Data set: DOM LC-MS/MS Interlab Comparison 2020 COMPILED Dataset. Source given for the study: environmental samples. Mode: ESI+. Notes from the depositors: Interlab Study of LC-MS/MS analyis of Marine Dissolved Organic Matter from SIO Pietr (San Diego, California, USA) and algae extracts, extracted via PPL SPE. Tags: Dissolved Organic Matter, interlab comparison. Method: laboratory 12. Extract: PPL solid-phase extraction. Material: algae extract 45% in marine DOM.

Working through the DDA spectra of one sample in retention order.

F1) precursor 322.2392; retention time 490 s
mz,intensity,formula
69.071,2,C5H9+
81.071,3,C6H9+
93.071,2,C7H9+
95.050,2,C6H7O+
95.087,3,C7H11+
107.087,2,C8H11+
109.066,3,C7H9O+
109.102,3,C8H13+
119.086,3,C9H11+
121.102,2,
123.081,3,
131.086,2,C10H11+
133.102,2,
145.102,2,C11H13+
147.118,2,C11H15+
159.118,2,C12H15+
175.113,2,C12H15O+
262.217,2,C17H28NO+
290.213,17,C18H28NO2+
305.141,2,
305.177,2,
322.239,100,precursor
Composition C19H32NO3+; not identified further.

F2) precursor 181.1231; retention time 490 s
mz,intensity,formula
57.035,39,C3H5O+
79.055,23,C6H7+
81.071,16,C6H9+
83.050,13,C5H7O+
93.071,38,C7H9+
95.087,28,C7H11+
97.066,12,C6H9O+
105.071,12,C8H9+
107.086,50,C8H11+
109.066,34,C7H9O+
111.081,14,C7H11O+
121.066,24,C8H9O+
121.102,69,
123.081,42,
125.060,15,C7H9O2+
135.081,20,
135.117,30,C10H15+
139.076,18,C8H11O2+
141.092,12,C8H13O2+
145.102,21,C11H13+
163.112,70,C11H15O+
181.123,100,precursor
Composition C11H17O2+; not identified further.

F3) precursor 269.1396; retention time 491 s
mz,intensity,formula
81.071,11,C6H9+
93.071,9,C7H9+
95.087,12,C7H11+
107.086,25,C8H11+
109.066,9,C7H9O+
109.102,12,C8H13+
111.045,14,C6H7O2+
119.086,9,C9H11+
121.102,16,
123.081,15,
135.081,14,
139.113,11,C9H15O+
149.097,19,C10H13O+
163.076,10,C10H11O2+
167.107,30,C10H15O2+
177.092,22,C11H13O2+
191.107,9,C12H15O2+
195.102,100,C11H15O3+
205.087,15,C12H13O3+
209.117,22,
237.113,50,C13H17O4+
269.136,11,
Ion C14H21O5+, likely [M+H]+ of C14H20O5; structure open.

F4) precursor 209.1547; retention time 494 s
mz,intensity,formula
67.055,9,C5H7+
69.071,9,C5H9+
71.050,6,C4H7O+
81.071,7,C6H9+
93.071,8,C7H9+
95.086,6,C7H11+
107.086,16,C8H11+
109.102,100,C8H13+
110.105,6,
121.102,14,
127.112,6,C8H15O+
133.102,7,
135.081,9,
135.117,5,C10H15+
149.097,7,C10H13O+
149.133,21,C11H17+
151.112,10,C10H15O+
163.112,4,C11H15O+
173.133,8,C13H17+
191.107,4,
191.144,18,C13H19O+
209.155,12,precursor
Composition C13H21O2+; not identified further.

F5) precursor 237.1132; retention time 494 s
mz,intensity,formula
81.071,15,C6H9+
95.087,16,C7H11+
107.086,19,C8H11+
121.066,21,C8H9O+
121.102,17,
123.081,21,
131.086,27,C10H11+
133.066,17,C9H9O+
135.081,22,
137.097,19,C9H13O+
149.097,23,C10H13O+
159.081,14,C11H11O+
159.118,15,C12H15+
163.076,100,C10H11O2+
177.092,72,C11H13O2+
177.128,14,
179.108,14,C11H15O2+
193.087,21,C11H13O3+
195.102,18,C11H15O3+
205.087,34,C12H13O3+
219.139,22,
237.111,45,precursor
Composition C13H17O4+; not identified further. May be an in-source fragment of F3.

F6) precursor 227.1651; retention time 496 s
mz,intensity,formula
67.055,11,C5H7+
69.071,13,C5H9+
71.050,13,C4H7O+
81.071,14,C6H9+
83.050,9,C5H7O+
93.071,17,C7H9+
95.087,18,C7H11+
107.086,21,C8H11+
109.066,12,C7H9O+
109.102,100,C8H13+
111.045,9,C6H7O2+
121.102,28,
123.081,25,
125.097,9,C8H13O+
127.112,20,C8H15O+
133.102,21,
135.081,14,
149.097,16,C10H13O+
149.133,24,C11H17+
163.113,9,C11H15O+
169.087,9,C9H13O3+
191.144,15,C13H19O+
Ion C13H23O3+, likely [M+H]+ of C13H22O3; structure open.

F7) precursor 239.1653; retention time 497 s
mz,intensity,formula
81.071,34,C6H9+
93.071,26,C7H9+
95.050,26,C6H7O+
95.086,41,C7H11+
107.086,27,C8H11+
109.066,43,C7H9O+
109.102,39,C8H13+
111.045,31,C6H7O2+
119.086,35,C9H11+
121.102,38,
123.081,77,
133.102,41,
137.097,34,C9H13O+
161.097,44,C11H13O+
175.113,37,C12H15O+
179.107,70,C11H15O2+
193.123,40,C12H17O2+
197.117,27,C11H17O3+
203.107,45,
221.118,75,
221.154,44,C14H21O2+
239.164,100,precursor
Composition C14H23O3+; not identified further.

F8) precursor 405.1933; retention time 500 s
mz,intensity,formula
81.071,52,C6H9+
83.050,43,C5H7O+
93.071,54,C7H9+
95.050,43,C6H7O+
95.086,60,C7H11+
97.066,40,C6H9O+
105.071,37,C8H9+
107.086,60,C8H11+
109.066,43,C7H9O+
109.102,41,C8H13+
119.086,52,C9H11+
121.102,53,
123.081,41,
133.102,44,
135.081,48,
147.081,38,C10H11O+
159.118,37,C12H15+
171.117,36,C13H15+
327.161,40,C20H23O4+
345.171,37,C20H25O5+
387.180,45,
405.192,100,precursor
Ion C22H29O7+, likely [M+H]+ of C22H28O7; structure open.
